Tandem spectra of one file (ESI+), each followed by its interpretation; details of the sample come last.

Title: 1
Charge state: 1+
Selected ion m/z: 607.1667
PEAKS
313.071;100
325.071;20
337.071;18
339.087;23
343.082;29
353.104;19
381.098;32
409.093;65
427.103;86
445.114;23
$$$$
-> C28H31O15+; most likely C28H30O15 as [M+H]+. No structure assigned. Likely class: Flavonoids. Elutes at 8.5 min.
Annotated peaks: 313.071 C17H13O6+; 325.071 C18H13O6+; 337.071 C19H13O6+; 339.087 C19H15O6+; 343.082 C18H15O7+; 353.104 C20H17O6+; 381.098 C21H17O7+; 409.093 C22H17O8+; 427.103 C22H19O9+; 445.114 C22H21O10+

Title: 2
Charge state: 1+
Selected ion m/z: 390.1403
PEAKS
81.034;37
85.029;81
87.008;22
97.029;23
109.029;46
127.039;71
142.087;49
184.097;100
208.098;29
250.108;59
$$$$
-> Composition C16H24NO10+; not identified further. Elutes at 8.9 min.
Annotated peaks: 81.034 C5H5O+; 85.029 C4H5O2+; 87.008 C3H3O3+; 97.029 C5H5O2+; 109.029 C6H5O2+; 127.039 C6H7O3+; 142.087 C7H12NO2+; 184.097 C9H14NO3+; 208.098 C11H14NO3+; 250.108 C13H16NO4+

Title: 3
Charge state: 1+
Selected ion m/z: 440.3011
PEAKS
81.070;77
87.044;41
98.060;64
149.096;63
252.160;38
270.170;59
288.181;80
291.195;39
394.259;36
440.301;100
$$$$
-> Composition C24H42NO6+; not identified further. Elutes at 9.0 min.
Annotated peaks: 81.070 C6H9+; 87.044 C4H7O2+; 98.060 C5H8NO+; 149.096 C10H13O+; 252.160 C14H22NO3+; 270.170 C14H24NO4+; 288.181 C14H26NO5+; 291.195 C18H27O3+; 394.259 C22H36NO5+ (loss of C2H6O); 440.301 C24H42NO6+ (precursor)

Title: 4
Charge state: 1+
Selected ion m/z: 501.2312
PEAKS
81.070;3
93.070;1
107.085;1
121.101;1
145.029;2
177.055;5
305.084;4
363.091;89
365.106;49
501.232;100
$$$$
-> C22H38NaO11+; most likely C22H38O11 as [M+Na]+. No structure assigned. Elutes at 9.0 min.
Annotated peaks: 177.055 C10H9O3+; 305.084 C10H18NaO9+; 363.091 C12H20NaO11+; 365.106 C12H22NaO11+; 501.232 C22H38NaO11+ (precursor)
Ranked candidates for C22H38O11 [M+Na]+: C=CC(C)(CCC=C(C)C)OC1OC(COC2OC(CO)C(O)C(O)C2O)C(O)C(O)C1O (in silico) (0.15); C=CC(C)(CCC=C(C)C)OC1OC(CO)C(OC2OC(CO)C(O)C(O)C2O)C(O)C1O (0.07); Jasminoside N, CC(C)=CCCC(C)=CCOC1OC(COC2OC(CO)C(O)C(O)C2O)C(O)C(O)C1O (0.05); none of these (0.73)

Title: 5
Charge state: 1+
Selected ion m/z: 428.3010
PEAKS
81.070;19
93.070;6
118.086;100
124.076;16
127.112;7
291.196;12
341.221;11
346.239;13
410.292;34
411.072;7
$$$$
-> C23H42NO6+; most likely C23H41NO6 as [M+H]+. No structure assigned. Elutes at 8.8 min.
Annotated peaks: 81.070 C6H9+; 93.070 C7H9+; 118.086 C5H12NO2+; 124.076 C7H10NO+; 127.112 C8H15O+; 341.221 C18H31NO5+•; 346.239 C21H32NO3+ (loss of C2H10O3); 410.292 C23H40NO5+ (loss of H2O)

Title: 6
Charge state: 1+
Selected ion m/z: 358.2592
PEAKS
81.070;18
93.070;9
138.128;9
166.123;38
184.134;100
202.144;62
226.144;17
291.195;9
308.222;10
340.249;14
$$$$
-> Tentative composition C19H36NO5+. Elutes at 8.6 min.
Annotated peaks: 81.070 C6H9+; 93.070 C7H9+; 138.128 C9H16N+; 166.123 C10H16NO+; 184.134 C10H18NO2+; 202.144 C10H20NO3+; 226.144 C12H20NO3+; 291.195 C18H27O3+ (loss of CH9NO2); 308.222 C18H30NO3+ (loss of CH6O2); 340.249 C19H34NO4+ (loss of H2O)

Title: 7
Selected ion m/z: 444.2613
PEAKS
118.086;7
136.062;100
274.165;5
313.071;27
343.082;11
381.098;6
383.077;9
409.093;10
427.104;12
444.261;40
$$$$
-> Not annotated. Elutes at 9.0 min.

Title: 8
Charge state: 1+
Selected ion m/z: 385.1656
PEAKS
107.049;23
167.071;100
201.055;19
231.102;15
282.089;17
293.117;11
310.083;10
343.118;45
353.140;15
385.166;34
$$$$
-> Composition C22H25O6+; not identified further. Elutes at 8.6 min.
Annotated peaks: 107.049 C7H7O+; 167.071 C9H11O3+; 201.055 C12H9O3+; 231.102 C14H15O3+; 282.089 C17H14O4+•; 293.117 C19H17O3+ (loss of C3H8O3); 310.083 C18H14O5+•; 343.118 C19H19O6+ (loss of C3H6); 353.140 C21H21O5+ (loss of CH4O); 385.166 C22H25O6+ (precursor)

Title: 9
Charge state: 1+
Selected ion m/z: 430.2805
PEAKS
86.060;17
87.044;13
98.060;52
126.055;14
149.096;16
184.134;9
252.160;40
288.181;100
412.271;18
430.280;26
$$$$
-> C22H40NO7+; most likely C22H39NO7 as [M+H]+. No structure assigned. Elutes at 8.6 min.
Annotated peaks: 86.060 C4H8NO+; 87.044 C4H7O2+; 98.060 C5H8NO+; 126.055 C6H8NO2+; 149.096 C10H13O+; 184.134 C10H18NO2+; 252.160 C14H22NO3+; 288.181 C14H26NO5+; 412.271 C22H38NO6+ (loss of H2O); 430.280 C22H40NO7+ (precursor)

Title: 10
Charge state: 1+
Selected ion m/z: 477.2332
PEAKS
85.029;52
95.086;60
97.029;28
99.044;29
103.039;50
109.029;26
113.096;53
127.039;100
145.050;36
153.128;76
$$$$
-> Composition C22H37O11+; not identified further. Elutes at 8.7 min.
Annotated peaks: 85.029 C4H5O2+; 95.086 C7H11+; 97.029 C5H5O2+; 99.044 C5H7O2+; 103.039 C4H7O3+; 109.029 C6H5O2+; 113.096 C7H13O+; 127.039 C6H7O3+; 145.050 C6H9O4+; 153.128 C10H17O+

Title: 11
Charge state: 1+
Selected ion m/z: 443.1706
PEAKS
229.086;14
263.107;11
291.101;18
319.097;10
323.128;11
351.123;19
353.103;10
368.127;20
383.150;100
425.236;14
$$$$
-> Composition C24H27O8+; not identified further. Elutes at 8.9 min.
Annotated peaks: 229.086 C14H13O3+; 263.107 C18H15O2+; 291.101 C19H15O3+; 323.128 C20H19O4+; 351.123 C21H19O5+ (loss of C3H8O3); 353.103 C20H17O6+ (loss of C4H10O2); 368.127 C21H20O6+•; 383.150 C22H23O6+ (loss of C2H4O2)

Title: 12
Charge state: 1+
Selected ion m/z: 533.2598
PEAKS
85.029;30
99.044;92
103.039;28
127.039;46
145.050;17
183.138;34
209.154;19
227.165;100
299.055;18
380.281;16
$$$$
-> Composition C25H41O12+; not identified further. Elutes at 8.7 min.
Annotated peaks: 85.029 C4H5O2+; 99.044 C5H7O2+; 103.039 C4H7O3+; 127.039 C6H7O3+; 145.050 C6H9O4+; 183.138 C11H19O2+; 209.154 C13H21O2+; 227.165 C13H23O3+

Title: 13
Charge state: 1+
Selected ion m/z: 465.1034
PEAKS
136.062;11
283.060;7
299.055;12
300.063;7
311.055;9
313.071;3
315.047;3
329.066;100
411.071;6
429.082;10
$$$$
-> Composition C21H21O12+; not identified further. Likely class: Flavonoids. Elutes at 8.7 min.
Annotated peaks: 283.060 C16H11O5+; 299.055 C16H11O6+; 311.055 C17H11O6+; 329.066 C17H13O7+; 411.071 C21H15O9+ (loss of 3 H2O); 429.082 C21H17O10+ (loss of 2 H2O)

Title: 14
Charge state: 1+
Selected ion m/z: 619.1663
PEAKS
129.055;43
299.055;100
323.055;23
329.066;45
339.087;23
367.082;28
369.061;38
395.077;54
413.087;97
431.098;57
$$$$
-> C29H31O15+; most likely C29H30O15 as [M+H]+. No structure assigned. Likely class: Flavonoids. Elutes at 9.0 min.
Annotated peaks: 129.055 C6H9O3+; 299.055 C16H11O6+; 323.055 C18H11O6+; 329.066 C17H13O7+; 339.087 C19H15O6+; 367.082 C20H15O7+; 369.061 C19H13O8+; 395.077 C21H15O8+; 413.087 C21H17O9+; 431.098 C21H19O10+
Ranked candidates for C29H30O15 [M+H]+: CC(=O)OC1C(O)C(C)OC(OC2C(=O)C(O)C(C)OC2c2c(O)cc3oc(-c4ccc(O)c(O)c4)cc(=O)c3c2O)C1O (in silico) (0.12); CC(=O)OC1C(C)OC(OC2C(=O)C(O)C(C)OC2c2c(O)cc3oc(-c4ccc(O)c(O)c4)cc(=O)c3c2O)C(O)C1O (in silico) (0.03); none of these (0.85)

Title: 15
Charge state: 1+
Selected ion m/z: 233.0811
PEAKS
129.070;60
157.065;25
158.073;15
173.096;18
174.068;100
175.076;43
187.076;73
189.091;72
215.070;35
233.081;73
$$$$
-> Composition C13H13O4+; not identified further. Elutes at 8.4 min.
Annotated peaks: 129.070 C10H9+; 157.065 C11H9O+ (loss of C2H4O3); 158.073 C11H10O+•; 174.068 C11H10O2+•; 175.076 C11H11O2+ (loss of C2H2O2); 187.076 C12H11O2+ (loss of CH2O2); 189.091 C12H13O2+ (loss of CO2); 215.070 C13H11O3+ (loss of H2O); 233.081 C13H13O4+ (precursor)

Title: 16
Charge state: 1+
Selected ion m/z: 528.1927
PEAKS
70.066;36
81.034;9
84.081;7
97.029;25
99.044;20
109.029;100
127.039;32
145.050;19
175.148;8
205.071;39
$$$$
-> Composition C20H34NO15+; not identified further. Elutes at 8.5 min.
Annotated peaks: 81.034 C5H5O+; 97.029 C5H5O2+; 99.044 C5H7O2+; 109.029 C6H5O2+; 127.039 C6H7O3+; 145.050 C6H9O4+; 175.148 C13H19+; 205.071 C8H13O6+

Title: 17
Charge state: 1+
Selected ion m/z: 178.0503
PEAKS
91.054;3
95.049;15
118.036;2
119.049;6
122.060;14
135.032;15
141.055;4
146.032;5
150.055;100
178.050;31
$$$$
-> C9H8NO3+; most likely C9H7NO3 as [M+H]+. No structure assigned. Elutes at 8.6 min.
Annotated peaks: 95.049 C6H7O+ (loss of C3HNO2); 119.049 C8H7O+ (loss of CHNO2); 122.060 C7H8NO+ (loss of C2O2); 135.032 C7H5NO2+•; 150.055 C8H8NO2+ (loss of CO); 178.050 C9H8NO3+ (precursor)
Ranked candidates for C9H7NO3 [M+H]+: 5-Methoxyisatin, COc1ccc2c(c1)C(=O)C(=O)N2 (0.18); none of these (0.82)

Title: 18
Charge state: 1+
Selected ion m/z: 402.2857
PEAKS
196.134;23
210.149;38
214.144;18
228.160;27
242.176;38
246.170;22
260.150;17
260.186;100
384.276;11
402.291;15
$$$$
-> Tentative composition C21H40NO6+. This ion alone may not settle the call. Elutes at 8.8 min.
Annotated peaks: 196.134 C11H18NO2+; 210.149 C12H20NO2+; 214.144 C11H20NO3+; 228.160 C12H22NO3+; 242.176 C13H24NO3+; 246.170 C12H24NO4+; 260.150 C12H22NO5+; 260.186 C13H26NO4+; 384.276 C21H38NO5+ (loss of H2O)

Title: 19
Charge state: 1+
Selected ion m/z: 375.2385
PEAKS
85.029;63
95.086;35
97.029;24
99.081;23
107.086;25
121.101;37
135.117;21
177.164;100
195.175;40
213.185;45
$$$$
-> Composition C19H35O7+; not identified further. Elutes at 8.7 min.
Annotated peaks: 85.029 C4H5O2+; 95.086 C7H11+; 97.029 C5H5O2+; 99.081 C6H11O+; 107.086 C8H11+; 121.101 C9H13+; 135.117 C10H15+; 177.164 C13H21+; 195.175 C13H23O+; 213.185 C13H25O2+

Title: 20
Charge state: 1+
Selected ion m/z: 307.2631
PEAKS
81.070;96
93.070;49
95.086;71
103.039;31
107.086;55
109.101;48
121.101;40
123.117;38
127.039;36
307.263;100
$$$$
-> Composition C20H35O2+; not identified further. Elutes at 9.0 min.
Annotated peaks: 81.070 C6H9+; 93.070 C7H9+; 95.086 C7H11+; 107.086 C8H11+; 109.101 C8H13+; 121.101 C9H13+; 123.117 C9H15+; 307.263 C20H35O2+ (precursor)

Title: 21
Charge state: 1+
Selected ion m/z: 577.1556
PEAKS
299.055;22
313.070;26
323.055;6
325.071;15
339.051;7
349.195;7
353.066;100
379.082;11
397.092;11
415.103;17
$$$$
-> Composition C27H29O14+; not identified further. Likely class: Flavonoids. Elutes at 8.4 min.
Annotated peaks: 299.055 C16H11O6+; 313.070 C17H13O6+; 323.055 C18H11O6+; 325.071 C18H13O6+; 339.051 C18H11O7+; 353.066 C19H13O7+; 379.082 C21H15O7+; 397.092 C21H17O8+; 415.103 C21H19O9+

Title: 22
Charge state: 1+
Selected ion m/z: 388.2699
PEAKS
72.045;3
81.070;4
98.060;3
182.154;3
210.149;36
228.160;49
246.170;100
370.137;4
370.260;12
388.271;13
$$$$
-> C20H38NO6+; most likely C20H37NO6 as [M+H]+. No structure assigned. Elutes at 8.4 min.
Annotated peaks: 81.070 C6H9+; 210.149 C12H20NO2+; 228.160 C12H22NO3+; 246.170 C12H24NO4+; 370.260 C20H36NO5+ (loss of H2O); 388.271 C20H38NO6+ (precursor)

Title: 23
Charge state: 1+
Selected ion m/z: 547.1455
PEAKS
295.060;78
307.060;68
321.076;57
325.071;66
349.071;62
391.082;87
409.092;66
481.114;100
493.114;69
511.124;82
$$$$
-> Composition C26H27O13+; not identified further. Likely class: Flavonoids. Elutes at 9.0 min.
Annotated peaks: 295.060 C17H11O5+; 307.060 C18H11O5+; 321.076 C19H13O5+; 325.071 C18H13O6+; 349.071 C20H13O6+; 409.092 C22H17O8+; 481.114 C25H21O10+ (loss of CH6O3); 493.114 C26H21O10+ (loss of 3 H2O); 511.124 C26H23O11+ (loss of 2 H2O)
Ranked candidates for C26H28O14 [M+H-H2O]+: Schaftoside, O=c1cc(-c2ccc(O)cc2)oc2c(C3OCC(O)C(O)C3O)c(O)c(C3OC(CO)C(O)C(O)C3O)c(O)c12 (0.15); Isoschaftoside, O=c1cc(-c2ccc(O)cc2)oc2c(C3OC(CO)C(O)C(O)C3O)c(O)c(C3OCC(O)C(O)C3O)c(O)c12 (0.06); Apigenin 6-C-glucoside 8-C-arabinoside, O=c1cc(-c2ccc(O)cc2)oc2c(C3OC(CO)C(O)C3O)c(O)c(C3OC(CO)C(O)C(O)C3O)c(O)c12 (0.04); none of these (0.75)

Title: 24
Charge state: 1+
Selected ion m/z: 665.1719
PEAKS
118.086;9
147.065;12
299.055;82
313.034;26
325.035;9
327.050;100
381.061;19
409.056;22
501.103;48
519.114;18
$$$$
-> C30H33O17+; most likely C30H32O17 as [M+H]+. No structure assigned. Elutes at 8.5 min.
Annotated peaks: 147.065 C6H11O4+; 299.055 C16H11O6+; 313.034 C16H9O7+; 325.035 C17H9O7+; 327.050 C17H11O7+; 381.061 C20H13O8+; 409.056 C21H13O9+; 501.103 C24H21O12+; 519.114 C24H23O13+

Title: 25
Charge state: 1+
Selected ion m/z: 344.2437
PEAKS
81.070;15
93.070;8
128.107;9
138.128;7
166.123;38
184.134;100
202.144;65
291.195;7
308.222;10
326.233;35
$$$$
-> C18H34NO5+; most likely C18H33NO5 as [M+H]+. No structure assigned. Elutes at 8.4 min.
Annotated peaks: 81.070 C6H9+; 93.070 C7H9+; 128.107 C7H14NO+; 138.128 C9H16N+; 166.123 C10H16NO+; 184.134 C10H18NO2+; 202.144 C10H20NO3+; 291.195 C18H27O3+ (loss of 2 H2O + NH3); 308.222 C18H30NO3+ (loss of 2 H2O); 326.233 C18H32NO4+ (loss of H2O)

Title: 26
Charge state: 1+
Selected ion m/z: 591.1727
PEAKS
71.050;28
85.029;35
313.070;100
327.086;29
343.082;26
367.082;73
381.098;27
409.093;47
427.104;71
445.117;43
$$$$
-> C28H31O14+; most likely C28H30O14 as [M+H]+. No structure assigned. Likely class: Flavonoids. Elutes at 9.0 min.
Annotated peaks: 71.050 C4H7O+; 85.029 C4H5O2+; 313.070 C17H13O6+; 327.086 C18H15O6+; 343.082 C18H15O7+; 367.082 C20H15O7+; 381.098 C21H17O7+; 409.093 C22H17O8+; 427.104 C22H19O9+

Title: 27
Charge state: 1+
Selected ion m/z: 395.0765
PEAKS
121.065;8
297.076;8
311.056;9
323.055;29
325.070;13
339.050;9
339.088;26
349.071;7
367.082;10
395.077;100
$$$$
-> Tentative composition C21H15O8+. Elutes at 8.8 min.
Annotated peaks: 297.076 C17H13O5+ (loss of C4H2O3); 311.056 C17H11O6+ (loss of C4H4O2); 323.055 C18H11O6+ (loss of C3H4O2); 325.070 C18H13O6+ (loss of C3H2O2); 339.050 C18H11O7+ (loss of C3H4O); 339.088 C19H15O6+ (loss of C2O2); 349.071 C20H13O6+ (loss of CH2O2); 367.082 C20H15O7+ (loss of CO); 395.077 C21H15O8+ (precursor)

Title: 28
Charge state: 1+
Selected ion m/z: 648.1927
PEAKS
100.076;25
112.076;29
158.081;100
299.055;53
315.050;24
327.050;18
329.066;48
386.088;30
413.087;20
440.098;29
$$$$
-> Composition C30H34NO15+; not identified further. This ion alone may not settle the call. Elutes at 8.5 min.
Annotated peaks: 100.076 C5H10NO+; 112.076 C6H10NO+; 158.081 C7H12NO3+; 299.055 C16H11O6+; 315.050 C16H11O7+; 327.050 C17H11O7+; 329.066 C17H13O7+; 386.088 C19H16NO8+; 413.087 C21H17O9+; 440.098 C22H18NO9+

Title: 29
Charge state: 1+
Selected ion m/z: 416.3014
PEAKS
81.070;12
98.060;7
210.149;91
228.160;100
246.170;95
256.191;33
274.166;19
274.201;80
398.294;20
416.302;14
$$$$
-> Tentative composition C22H42NO6+. Elutes at 8.9 min.
Annotated peaks: 81.070 C6H9+; 98.060 C5H8NO+; 210.149 C12H20NO2+; 228.160 C12H22NO3+; 246.170 C12H24NO4+; 256.191 C14H26NO3+; 274.166 C13H24NO5+; 274.201 C14H28NO4+; 416.302 C22H42NO6+ (precursor)

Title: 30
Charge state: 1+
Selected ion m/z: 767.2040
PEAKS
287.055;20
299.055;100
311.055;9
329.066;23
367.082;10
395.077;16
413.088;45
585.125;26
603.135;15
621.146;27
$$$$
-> C34H39O20+; most likely C34H38O20 as [M+H]+. No structure assigned. Likely class: Flavonoids. Elutes at 8.9 min.
Annotated peaks: 287.055 C15H11O6+; 299.055 C16H11O6+; 311.055 C17H11O6+; 329.066 C17H13O7+; 367.082 C20H15O7+; 395.077 C21H15O8+; 413.088 C21H17O9+; 585.125 C28H25O14+; 603.135 C28H27O15+; 621.146 C28H29O16+

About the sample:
Organism listed for the study: Solanum lycopersicum
Acquired on: Q Exactive
Study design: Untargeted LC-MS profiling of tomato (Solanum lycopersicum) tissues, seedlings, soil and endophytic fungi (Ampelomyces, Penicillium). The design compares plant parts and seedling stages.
Sample: material: soil; method: Scherzo column, positive ESI, Q Exactive; extract: methanol-water (1:1)
Project: Tomato Endophyte Positive Mode
MassIVE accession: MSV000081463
